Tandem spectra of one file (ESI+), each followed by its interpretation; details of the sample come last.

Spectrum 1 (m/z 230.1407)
strong (>30%): 230.140 [precursor]
medium (5-30%): 148.087 [C8H10N3+ (C4H6N2 lost)] 149.071 189.114 [C10H13N4+ (C2H3N lost)] 190.097
weak (<5%): 58.066 [C3H8N+] 82.065 [C5H8N+] 90.977 92.981 107.060 [C6H7N2+] 116.951 118.949 119.957 120.966 121.973 124.087 [C6H10N3+] 136.960 147.952 163.965 164.967 165.963 172.087 [C10H10N3+ (C2H6N2 lost)] 184.889 190.117 213.114 [C12H13N4+ (NH3 lost)]
-> Ion formula C12H16N5+; adduct and structure open. Estimated probability 0.94. RT 7.7 min.

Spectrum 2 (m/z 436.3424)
strong (>30%): 149.023 [C8H5O3+]
medium (5-30%): 57.070 [C4H9+] 71.086 [C5H11+] 150.027 167.034 [C8H7O4+]
weak (<5%): 90.977 220.935 237.057 289.742 338.849
-> Likely formula C26H42O4 ([M+NH4]+, ion C26H46NO4+). Estimated probability 0.91. RT 8.1 min.
Chance of each structure for C26H42O4 [M+NH4]+: Dinonyl phthalate, CCCCCCCCCOC(=O)c1ccccc1C(=O)OCCCCCCCCC, p=11%; Octyl decyl phthalate, CCCCCCCCCCOC(=O)c1ccccc1C(=O)OCCCCCCCC, p=5%; 1-O-heptyl 2-O-undecyl benzene-1,2-dicarboxylate, CCCCCCCCCCCOC(=O)c1ccccc1C(=O)OCCCCCCC, p=4%; bis(2-ethylheptyl) benzene-1,2-dicarboxylate, CCCCCC(CC)COC(=O)c1ccccc1C(=O)OCC(CC)CCCCC, p=3%; other, p=77%

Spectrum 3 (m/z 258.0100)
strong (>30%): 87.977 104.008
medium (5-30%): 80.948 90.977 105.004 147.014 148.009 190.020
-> Unknown. RT 7.7 min.

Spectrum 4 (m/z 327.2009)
strong (>30%): 89.060 [C4H9O2+] 133.086 [C6H13O3+]
medium (5-30%): 73.029 [C3H5O2+] 177.112 [C8H17O4+] 283.175 [C12H27O7+ (C2H4O lost)]
weak (<5%): 87.044 [C4H7O2+] 327.200 [precursor]
-> [M+H]+ of C14H30O8: heptaethylene glycol, OCCOCCOCCOCCOCCOCCOCCO, or an isomer much like it. Estimated probability 0.96. RT 8.4 min.
Chance of each structure for C14H30O8 [M+H]+: heptaethylene glycol, OCCOCCOCCOCCOCCOCCOCCO, p=50%; other, p=50%

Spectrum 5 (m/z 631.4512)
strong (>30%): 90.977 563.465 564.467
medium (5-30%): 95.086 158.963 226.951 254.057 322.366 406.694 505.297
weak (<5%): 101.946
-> Not annotated. RT 7.6 min.

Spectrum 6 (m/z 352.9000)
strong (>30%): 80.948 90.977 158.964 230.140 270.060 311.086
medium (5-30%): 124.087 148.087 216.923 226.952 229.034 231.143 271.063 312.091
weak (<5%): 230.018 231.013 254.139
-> Not annotated. RT 7.7 min.

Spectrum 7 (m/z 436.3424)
strong (>30%): 149.023 [C8H5O3+]
medium (5-30%): 57.070 [C4H9+] 71.086 [C5H11+] 90.977 167.034 [C8H7O4+] 366.012
weak (<5%): 74.075 89.060
-> Likely formula C26H42O4 ([M+NH4]+, ion C26H46NO4+). Estimated probability 0.91. RT 8.8 min.
Chance of each structure for C26H42O4 [M+NH4]+: Dinonyl phthalate, CCCCCCCCCOC(=O)c1ccccc1C(=O)OCCCCCCCCC, p=11%; Octyl decyl phthalate, CCCCCCCCCCOC(=O)c1ccccc1C(=O)OCCCCCCCC, p=5%; 1-O-heptyl 2-O-undecyl benzene-1,2-dicarboxylate, CCCCCCCCCCCOC(=O)c1ccccc1C(=O)OCCCCCCC, p=4%; bis(2-ethylheptyl) benzene-1,2-dicarboxylate, CCCCCC(CC)COC(=O)c1ccccc1C(=O)OCC(CC)CCCCC, p=3%; other, p=77%

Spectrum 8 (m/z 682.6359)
strong (>30%): 59.050 [C3H7O+] 60.045 [C2H6NO+] 87.044 [C4H7O2+] 262.252 [C18H32N+] 280.263 [C18H34NO+]
medium (5-30%): 57.034 [C3H5O+] 57.070 [C4H9+] 69.070 [C5H9+] 72.045 [C3H6NO+] 81.070 [C6H9+] 83.086 [C6H11+] 90.055 [C3H8NO2+] 90.977 95.085 [C7H11+] 97.101 [C7H13+] 109.101 [C8H13+] 115.076 [C6H11O2+] 117.091 [C6H13O2+] 123.081 [C8H11O+] 245.226 [C18H29+] 281.268 298.273 [C18H36NO2+] 447.348 615.494 664.630 665.625
weak (<5%): 107.086 [C8H11+] 571.277
-> Likely formula C42H83NO5 ([M+H]+, ion C42H84NO5+). Estimated probability 0.97. RT 7.6 min.

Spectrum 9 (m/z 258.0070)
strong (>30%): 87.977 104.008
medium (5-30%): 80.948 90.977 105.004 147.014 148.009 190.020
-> Unknown. RT 7.5 min.

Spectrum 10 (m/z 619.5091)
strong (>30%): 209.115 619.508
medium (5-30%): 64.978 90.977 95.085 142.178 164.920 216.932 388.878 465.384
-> Unknown. RT 7.6 min.

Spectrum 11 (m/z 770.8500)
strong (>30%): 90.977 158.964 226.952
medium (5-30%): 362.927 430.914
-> Unknown. RT 7.7 min.

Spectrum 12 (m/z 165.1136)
strong (>30%): 83.061 [C4H7N2+ (C4H6N2 lost)] 107.060 [C6H7N2+ (C2H6N2 lost)] 124.087 [C6H10N3+ (C2H3N lost)] 148.087 [C8H10N3+ (NH3 lost)] 165.114 [precursor]
medium (5-30%): 59.061 [C2H7N2+] 125.071 125.082 [C5H9N4+ (C3H4 lost)]
weak (<5%): 149.082 [C7H9N4+ (CH4 lost)] 149.091
-> Ion formula C8H13N4+; adduct and structure open. Estimated probability 1.00. RT 7.7 min.

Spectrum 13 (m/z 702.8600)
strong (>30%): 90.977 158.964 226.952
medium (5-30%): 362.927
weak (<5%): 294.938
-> No annotation. RT 7.7 min.

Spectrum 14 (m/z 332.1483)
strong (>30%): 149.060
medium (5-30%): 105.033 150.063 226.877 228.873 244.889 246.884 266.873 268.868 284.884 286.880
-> Unassigned. RT 7.8 min.

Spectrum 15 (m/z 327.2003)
strong (>30%): 89.060 [C4H9O2+] 133.086 [C6H13O3+]
medium (5-30%): 73.029 [C3H5O2+] 177.112 [C8H17O4+] 262.877 264.874 283.175 [C12H27O7+ (C2H4O lost)]
weak (<5%): 87.044 [C4H7O2+] 230.868 303.921
-> [M+H]+ of C14H30O8: heptaethylene glycol, OCCOCCOCCOCCOCCOCCOCCO, or an isomer much like it. Estimated probability 0.94. RT 8.1 min.
Chance of each structure for C14H30O8 [M+H]+: heptaethylene glycol, OCCOCCOCCOCCOCCOCCOCCO, p=48%; other, p=52%

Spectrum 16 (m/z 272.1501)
strong (>30%): 230.140 [C12H16N5+ (C2H2O lost)] 272.150 [precursor]
medium (5-30%): 124.087 [C6H10N3+] 148.087 [C8H10N3+] 149.071 [C8H9N2O+] 231.124 [C12H15N4O+ (C2H3N lost)] 231.144
weak (<5%): 184.889 189.113 [C10H13N4+ (C4H5NO lost)] 191.024 232.127
-> Ion formula C14H18N5O+; adduct and structure open. Another ion of the same compound would help confirm this. Estimated probability 0.93. RT 7.7 min.

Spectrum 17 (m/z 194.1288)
strong (>30%): 135.091 [C8H11N2+ (C2H5NO lost)] 136.087 [C7H10N3+ (C3H6O lost)] 152.118 [C8H14N3+ (C2H2O lost)] 194.129 [precursor]
medium (5-30%): 58.066 [C3H8N+] 59.061 [C2H7N2+] 70.065 [C4H8N+] 89.060 109.076 [C6H9N2+ (C4H7NO lost)] 111.092 [C6H11N2+ (C4H5NO lost)] 124.087 [C6H10N3+ (C4H6O lost)] 135.045 135.055 [C7H7N2O+ (C3H9N lost)] 135.066 135.117 136.076 [C8H10NO+ (C2H6N2 lost)] 150.102 [C8H12N3+ (C2H4O lost)] 151.086 [C8H11N2O+ (C2H5N lost)] 151.098 151.123 [C9H15N2+ (HNCO lost)] 152.082 [C7H10N3O+ (C3H6 lost)] 153.065 153.077 153.102 [C8H13N2O+ (C2H3N lost)] 153.113 176.082 176.118 [C10H14N3+ (H2O lost)] 177.100
-> Ion formula C10H16N3O+; adduct and structure open. Estimated probability 0.91. RT 7.7 min.

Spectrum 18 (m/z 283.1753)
strong (>30%): 89.060 [C4H9O2+] 133.086 [C6H13O3+]
medium (5-30%): 73.029 177.112 [C8H17O4+] 231.900 236.878 239.149 [C10H23O6+ (C2H4O lost)] 241.884 283.174 [precursor]
weak (<5%): 87.044 [C4H7O2+]
-> Tentative: Hexaethylene glycol (C12H26O7, [M+H]+), OCCOCCOCCOCCOCCOCCO, or a close isomer. Possibly an in-source product of scan 15. RT 8.1 min.

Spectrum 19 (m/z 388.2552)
strong (>30%): 89.060 [C4H9O2+] 133.086 [C6H13O3+]
medium (5-30%): 74.097 177.112 [C8H17O4+] 371.228 [C16H35O9+ (NH3 lost)]
weak (<5%): 87.044 [C4H7O2+]
-> [M+NH4]+ of C16H34O9: Octaethylene glycol, OCCOCCOCCOCCOCCOCCOCCOCCO, or an isomer much like it. Likely class: Organooxygen compounds. Estimated probability 0.91. RT 8.8 min.
Chance of each structure for C16H34O9 [M+NH4]+: Octaethylene glycol, OCCOCCOCCOCCOCCOCCOCCOCCO, p=45%; other, p=55%

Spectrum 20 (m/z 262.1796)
strong (>30%): 262.180 [precursor]
medium (5-30%): 57.070 [C4H9+] 58.066 [C3H8N+] 59.061 90.977 189.091 [C12H13O2+ (C4H11N lost)]
weak (<5%): 124.087 138.102 165.091 [C10H13O2+ (C6H11N lost)] 179.107 [C11H15O2+ (C5H9N lost)] 181.003 203.093 217.159 [C15H21O+ (CH3NO lost)] 245.153 [C16H21O2+ (NH3 lost)]
-> Ion formula C16H24NO2+; adduct and structure open. Estimated probability 1.00. RT 7.7 min.

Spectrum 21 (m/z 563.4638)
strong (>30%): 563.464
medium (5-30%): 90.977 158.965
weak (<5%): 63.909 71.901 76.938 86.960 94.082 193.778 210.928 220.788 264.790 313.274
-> Unassigned. RT 7.6 min.

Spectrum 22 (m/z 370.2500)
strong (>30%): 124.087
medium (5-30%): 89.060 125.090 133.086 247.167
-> No annotation. RT 7.8 min.

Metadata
Sample origin: Homo sapiens
MS platform: Q Exactive
Study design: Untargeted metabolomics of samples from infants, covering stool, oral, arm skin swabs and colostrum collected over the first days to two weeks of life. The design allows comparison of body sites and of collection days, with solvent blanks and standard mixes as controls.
Time: day 14
Method: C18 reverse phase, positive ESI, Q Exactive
Material: feces
Extract: ethanol-water (9:1)
